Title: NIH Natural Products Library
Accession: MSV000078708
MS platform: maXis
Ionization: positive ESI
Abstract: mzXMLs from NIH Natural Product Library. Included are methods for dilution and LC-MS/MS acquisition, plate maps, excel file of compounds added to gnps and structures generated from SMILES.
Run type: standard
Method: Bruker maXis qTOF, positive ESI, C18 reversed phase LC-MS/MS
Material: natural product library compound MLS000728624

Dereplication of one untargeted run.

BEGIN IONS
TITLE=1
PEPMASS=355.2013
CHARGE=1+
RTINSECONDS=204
250.1236 100 C17H16NO+
180.0837 81
194.0995 73
281.1701 66
168.0811 60 C12H10N+
222.1282 59 C16H16N+
264.1395 57 C18H18NO+ (loss of C3H9NO2)
182.1160 55 C10H16NO2+
194.0604 55 C13H8NO+
196.0760 54 C13H10NO+
167.0760 45
193.0875 44 C11H13O3+
208.1082 41
130.0664 40 C9H8N+
197.0804 39
131.0656 38
182.0982 37 C13H12N+
138.0886 36
235.0999 36
222.0903 35 C15H12NO+
208.0758 34 C14H10NO+
181.0804 34
223.0982 33
206.0950 32
221.0868 32
184.0778 29 C12H10NO+
234.1261 28
236.1381 28
156.0836 27
251.1223 27
164.1098 27
233.1139 27
276.1233 26
295.1771 25
195.0984 25
238.1208 25 C16H16NO+
END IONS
The ion is C21H27N2O3+.

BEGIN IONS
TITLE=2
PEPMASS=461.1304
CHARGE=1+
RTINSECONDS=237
314.0627 100 C14H13NNaO6+
315.0728 17 C17H12N2NaO3+
257.0478 16
217.0661 12 C16H9O+
362.9691 11
245.0870 10
225.0465 10
221.0339 10
332.0379 9
294.7560 9
281.1764 9
316.0671 9
165.0168 8
239.0273 8
260.7562 8
258.0507 8
249.9215 7
403.2511 7
155.0352 7 C7H7O4+
296.0353 7
461.1355 7 precursor
211.0329 7 C6H8N2NaO5+
350.0462 7
415.1355 6
265.0903 6
326.0449 6
164.0517 5
328.0209 5
287.0807 5
321.1187 5
310.1401 4
240.8956 4
314.3639 4
END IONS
Likely formula C23H22N2O7 ([M+Na]+, ion C23H22N2NaO7+). Likely class: Carboxylic acids and derivatives. Another ion of the same compound would help confirm this.

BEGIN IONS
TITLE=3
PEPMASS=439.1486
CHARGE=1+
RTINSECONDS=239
189.0563 100 C11H9O3+
217.0511 16 C12H9O4+
190.0598 13
120.0809 4 C8H10N+
END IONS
Likely formula C23H22N2O7 ([M+H]+, ion C23H23N2O7+).
Ranked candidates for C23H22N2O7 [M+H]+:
- Cc1c(CC(=O)NCC(=O)NC(Cc2ccccc2)C(=O)O)c(=O)oc2cc(O)ccc12 6%
- Cc1c(CC(=O)NC(Cc2ccccc2)C(=O)NCC(=O)O)c(=O)oc2cc(O)ccc12 (in silico) 4%
- none of these 90%
